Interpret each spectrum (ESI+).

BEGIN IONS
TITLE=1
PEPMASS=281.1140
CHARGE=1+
84.0445 7 C4H6NO+
84.9595 8
111.0444 7 C6H7O2+
120.0810 100 C8H10N+
132.0103 9
136.0749 13 C8H10NO+
152.0579 27 C7H8N2O2+•
165.0557 4 C9H9O3+
182.0809 5 C9H12NO3+ (loss of C4H5NO2)
249.0799 5
END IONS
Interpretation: Likely formula C13H16N2O5 ([M+H]+, ion C13H17N2O5+). Class: Carboxylic acids and derivatives. Confidence 0.73. Observed at 66 s.
Possible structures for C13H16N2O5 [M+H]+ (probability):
H-phe-asp-oh, NC(Cc1ccccc1)C(=O)NC(CC(=O)O)C(=O)O: 43%
Asp-Phe, NC(CC(=O)O)C(=O)NC(Cc1ccccc1)C(=O)O: 10%
other: 47%

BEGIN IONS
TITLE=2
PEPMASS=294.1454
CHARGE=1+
83.0607 45 C4H7N2+
84.0438 50 C4H6NO+
84.0805 16 C5H10N+
112.0487 16
120.0805 100 C8H10N+
136.0613 15 C4H10NO4+
143.1177 19 C7H15N2O+
166.0860 35 C9H12NO2+
231.1140 16 C13H15N2O2+ (loss of CH5NO2)
276.1314 21
END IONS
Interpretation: Composition C14H20N3O4+; not identified further. Class: Carboxylic acids and derivatives. Confidence 0.99. Observed at 115 s.

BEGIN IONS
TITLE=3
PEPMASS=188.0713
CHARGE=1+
91.0557 17
115.0554 23 C9H7+ (loss of C2H3NO2)
118.0646 100 C8H8N+ (loss of C3H2O2)
118.9417 15
119.0666 18
142.0667 17
143.0734 59 C10H9N+•
144.0816 55 C10H10N+ (loss of CO2)
146.0596 25 C9H8NO+ (loss of C2H2O)
188.0714 16 C11H10NO2+ (precursor)
END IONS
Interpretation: Composition C11H10NO2+; not identified further. Confidence 1.00. Observed at 121 s.

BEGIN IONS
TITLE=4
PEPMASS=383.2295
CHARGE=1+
86.0966 14 C5H12N+
116.0707 11 C5H10NO2+
120.0807 15 C8H10N+
127.0866 100 C6H11N2O+
128.0900 7
129.1035 7 C6H13N2O+
136.0764 8 C8H10NO+
155.0821 93 C7H11N2O2+
183.1497 7 C10H19N2O+
240.1715 11 C12H22N3O2+
END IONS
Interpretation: Likely formula C18H30N4O5 ([M+H]+, ion C18H31N4O5+). Class: Polypeptides. Confidence 0.96. Observed at 145 s.
Possible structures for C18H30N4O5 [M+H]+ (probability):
CCC(C)C(NC(=O)C1CCCN1C(=O)CN)C(=O)N1CCCC1C(=O)O: 18%
CC(C)CC(NC(=O)C1CCCN1C(=O)CN)C(=O)N1CCCC1C(=O)O (in silico): 8%
other: 74%

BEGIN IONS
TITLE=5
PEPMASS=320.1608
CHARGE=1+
86.0958 20 C5H12N+
116.0729 15
120.0810 56 C8H10N+
127.0872 100 C6H11N2O+
130.0661 15 C9H8N+
155.0807 29 C7H11N2O2+
159.0949 15
177.1023 17 C10H13N2O+
188.0707 52 C11H10NO2+
263.1403 46 C14H19N2O3+ (loss of C2H3NO)
END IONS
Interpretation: Likely formula C16H21N3O4 ([M+H]+, ion C16H22N3O4+). Confidence 0.96. Observed at 145 s.
Possible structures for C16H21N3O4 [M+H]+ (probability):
Gly-Phe-Pro, NCC(=O)NC(Cc1ccccc1)C(=O)N1CCCC1C(=O)O: 11%
Gly-Pro-Phe, NCC(=O)N1CCCC1C(=O)NC(Cc1ccccc1)C(=O)O: 5%
other: 84%

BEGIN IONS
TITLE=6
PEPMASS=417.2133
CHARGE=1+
116.0712 21 C5H10NO2+
120.0813 21 C8H10N+
127.0870 100 C6H11N2O+
128.0905 7
140.0694 7
155.0819 90 C7H11N2O2+
156.0869 7
169.1343 21 C9H17N2O+
197.1309 9
213.1252 13 C13H15N3+•
END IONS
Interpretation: Likely formula C21H28N4O5 ([M+H]+, ion C21H29N4O5+). Class: Polypeptides. Confidence 0.95. Observed at 151 s.
Possible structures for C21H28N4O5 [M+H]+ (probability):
NCC(=O)N1CCCC1C(=O)NC(Cc1ccccc1)C(=O)N1CCCC1C(=O)O (in silico): 18%
other: 82%

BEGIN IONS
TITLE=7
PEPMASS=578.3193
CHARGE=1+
86.0959 15 C5H12N+
102.0547 9 C4H8NO2+
116.0708 41 C5H10NO2+
136.0751 50 C8H10NO+
173.1293 64 C8H17N2O2+
201.1238 100 C9H17N2O3+
235.1431 21
244.1313 10
279.1340 32 C14H19N2O4+
300.1914 26 C14H26N3O4+
END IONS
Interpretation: Likely formula C28H43N5O8 ([M+H]+, ion C28H44N5O8+). Confidence 0.94. Observed at 154 s.

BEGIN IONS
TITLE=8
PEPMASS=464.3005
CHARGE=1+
199.1472 24 C15H19+
209.1319 19 C16H17+
227.1443 25 C16H19O+
235.1473 19 C18H19+
293.1883 13
317.2249 21 C24H29+
335.2352 100 C24H31O+
336.2425 27
353.2449 17
410.2635 13
END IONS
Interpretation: Composition C26H42NO6+; not identified further. Class: Steroids and steroid derivatives. Confidence 1.00. Observed at 230 s.

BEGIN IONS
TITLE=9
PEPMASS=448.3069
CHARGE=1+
95.0855 21 C7H11+
119.0866 19 C9H11+
147.1220 31
209.1326 37 C16H17+
213.1601 28
227.1405 24
319.2407 60 C24H31+
337.2544 100 C24H33O+
412.2878 81 C26H38NO3+ (loss of 2 H2O)
413.2918 19
END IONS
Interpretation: [M+H-H2O]+ of C26H43NO6: glycocholic acid, CC(CCC(=O)NCC(=O)O)C1CCC2C3C(O)CC4CC(O)CCC4(C)C3CC(O)C12C, or an isomer much like it. Class: Steroids and steroid derivatives. Confidence 0.93. Observed at 255 s.
Possible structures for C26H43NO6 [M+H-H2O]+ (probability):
glycocholic acid, CC(CCC(=O)NCC(=O)O)C1CCC2C3C(O)CC4CC(O)CCC4(C)C3CC(O)C12C: 48%
CC(CCC(=O)NCC(=O)O)C1CCC2C3(O)CCC4CC(O)CCC4(C)C3CC(O)C12C: 5%
other: 47%

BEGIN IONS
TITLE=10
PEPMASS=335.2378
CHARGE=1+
183.1175 24 C14H15+
199.1488 10 C15H19+
209.1331 100 C16H17+
210.1349 14
223.1503 12
227.1435 55 C16H19O+
263.1797 11 C20H23+ (loss of C4H8O)
291.2118 11 C22H27+ (loss of C2H4O)
317.2267 29 C24H29+ (loss of H2O)
335.2371 12 C24H31O+ (precursor)
END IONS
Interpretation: Composition C24H31O+; not identified further. Confidence 0.90. Observed at 267 s.

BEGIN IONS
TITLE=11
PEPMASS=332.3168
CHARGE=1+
83.0859 17 C6H11+
90.0540 10 C3H8NO2+
95.0872 15
107.0848 12 C8H11+
212.2383 11 C14H30N+
278.2890 20
279.2842 13
296.2942 100 C19H38NO+ (loss of 2 H2O)
297.3054 13
314.3033 30
END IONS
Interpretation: Composition C19H42NO3+; not identified further. Confidence 0.92. Observed at 312 s.

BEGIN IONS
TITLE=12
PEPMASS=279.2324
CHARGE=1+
81.0697 100 C6H9+
91.0549 10 C7H7+
93.0680 13
95.0848 61 C7H11+
97.1053 10
104.1089 12
107.0849 15 C8H11+
109.1041 15
123.1174 22 C9H15+
147.0416 14
END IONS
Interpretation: Composition C18H31O2+; not identified further. Confidence 1.00. Observed at 380 s.

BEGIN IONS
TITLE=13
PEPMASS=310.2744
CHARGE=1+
81.0703 29 C6H9+
110.0617 24
135.1233 11
151.0999 14 C9H13NO+•
258.8616 12
264.2673 20 C18H34N+ (loss of CH2O2)
265.2742 20
292.2087 13
292.2638 100 C19H34NO+ (loss of H2O)
293.2708 18
END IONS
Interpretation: Composition C19H36NO2+; not identified further. Confidence 0.99. Observed at 399 s.

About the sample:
Source given for the study: multiple bacteria species
MS platform: maXis
Sample metadata: medium: fecal culture medium with bile salts; method: polar C18 reverse phase, positive ESI, maXis Q-ToF; strain: Bacteroides sp. D2; extract: methanol; material: bacterial culture; time: 72 h anaerobic incubation
Project: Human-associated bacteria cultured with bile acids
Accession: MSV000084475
